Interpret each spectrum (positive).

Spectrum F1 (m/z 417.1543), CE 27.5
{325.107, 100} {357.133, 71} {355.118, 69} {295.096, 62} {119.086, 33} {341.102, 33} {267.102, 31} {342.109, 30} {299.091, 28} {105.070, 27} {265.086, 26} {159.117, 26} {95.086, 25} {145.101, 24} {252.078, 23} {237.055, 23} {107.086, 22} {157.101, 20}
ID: Best ion formula, uncertain: C22H25O8+. (p = 0.73).
Peak assignments: 357.133 C20H21O6+ (C2H4O2 lost); 355.118 C20H19O6+ (C2H6O2 lost); 342.109 C19H18O6+•; 341.102 C19H17O6+ (C3H8O2 lost); 325.107 C19H17O5+ (C3H8O3 lost); 299.091 C17H15O5+ (C5H10O3 lost); 267.102 C17H15O3+ (C5H10O5 lost); 265.086 C17H13O3+ (C5H12O5 lost); 252.078 C16H12O3+•; 237.055 C15H9O3+ (C7H16O5 lost); 159.117 C12H15+; 157.101 C12H13+; 145.101 C11H13+; 119.086 C9H11+; 107.086 C8H11+; 105.070 C8H9+; 95.086 C7H11+

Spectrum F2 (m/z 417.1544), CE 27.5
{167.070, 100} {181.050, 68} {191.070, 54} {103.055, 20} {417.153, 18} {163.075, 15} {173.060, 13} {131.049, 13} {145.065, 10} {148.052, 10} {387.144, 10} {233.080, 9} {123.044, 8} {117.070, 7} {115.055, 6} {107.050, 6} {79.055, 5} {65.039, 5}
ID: Ion formula C22H25O8+; adduct and structure open. Class: Furanoid lignans. (p = 1.00).
Peak assignments: 417.153 precursor; 387.144 C21H23O7+ (CH2O lost); 233.080 C13H13O4+ (C9H12O4 lost); 191.070 C11H11O3+; 181.050 C9H9O4+; 173.060 C11H9O2+; 167.070 C9H11O3+; 163.075 C10H11O2+; 148.052 C9H8O2+•; 145.065 C10H9O+; 131.049 C9H7O+; 123.044 C7H7O2+; 117.070 C9H9+; 115.055 C9H7+; 107.050 C7H7O+; 103.055 C8H7+; 79.055 C6H7+; 65.039 C5H5+

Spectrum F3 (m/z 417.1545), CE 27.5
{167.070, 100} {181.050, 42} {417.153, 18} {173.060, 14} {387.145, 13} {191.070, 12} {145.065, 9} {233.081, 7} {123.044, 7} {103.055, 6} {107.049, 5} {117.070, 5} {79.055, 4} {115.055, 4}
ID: Ion formula C22H25O8+; adduct and structure open. (p = 0.99).
Peak assignments: 417.153 precursor; 387.145 C21H23O7+ (CH2O lost); 233.081 C13H13O4+ (C9H12O4 lost); 191.070 C11H11O3+; 181.050 C9H9O4+; 173.060 C11H9O2+; 167.070 C9H11O3+; 145.065 C10H9O+; 123.044 C7H7O2+; 117.070 C9H9+; 115.055 C9H7+; 107.049 C7H7O+; 103.055 C8H7+; 79.055 C6H7+
Chance of each structure for C22H26O9 [M+H-H2O]+: Ciwujiatone, COc1cc(C(=O)C2COC(c3cc(OC)c(O)c(OC)c3)C2CO)cc(OC)c1O: 0.34; other: 0.66

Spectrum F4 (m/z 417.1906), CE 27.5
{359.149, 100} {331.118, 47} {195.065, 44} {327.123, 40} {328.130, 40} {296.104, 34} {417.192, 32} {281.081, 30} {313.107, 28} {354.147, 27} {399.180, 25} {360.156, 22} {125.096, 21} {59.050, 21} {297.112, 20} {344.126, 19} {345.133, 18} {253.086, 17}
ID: Ion formula C23H29O7+; adduct and structure open. (p = 0.99).
Peak assignments: 417.192 precursor; 399.180 C23H27O6+ (H2O lost); 359.149 C20H23O6+ (C3H6O lost); 354.147 C21H22O5+•; 345.133 C19H21O6+ (C4H8O lost); 344.126 C19H20O6+•; 331.118 C18H19O6+ (C5H10O lost); 327.123 C19H19O5+ (C4H10O2 lost); 313.107 C18H17O5+ (C5H12O2 lost); 297.112 C18H17O4+ (C5H12O3 lost); 296.104 C18H16O4+•; 253.086 C16H13O3+ (C7H16O4 lost); 195.065 C10H11O4+; 125.096 C8H13O+; 59.050 C3H7O+

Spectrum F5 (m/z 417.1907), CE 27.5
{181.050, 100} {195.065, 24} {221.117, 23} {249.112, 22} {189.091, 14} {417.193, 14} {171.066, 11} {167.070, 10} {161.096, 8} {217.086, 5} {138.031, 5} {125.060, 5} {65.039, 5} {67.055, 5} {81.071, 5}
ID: Likely formula C23H28O7 ([M+H]+, ion C23H29O7+). (p = 0.76).
Peak assignments: 417.193 precursor; 249.112 C14H17O4+ (C9H12O3 lost); 221.117 C13H17O3+ (C10H12O4 lost); 217.086 C13H13O3+; 195.065 C10H11O4+; 189.091 C12H13O2+; 181.050 C9H9O4+; 171.066 C8H11O4+; 167.070 C9H11O3+; 161.096 C11H13O+; 125.060 C7H9O2+; 81.071 C6H9+; 67.055 C5H7+; 65.039 C5H5+

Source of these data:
Organism listed for the study: Schisandra chinensis
Mass spectrometer: Q Exactive
Project: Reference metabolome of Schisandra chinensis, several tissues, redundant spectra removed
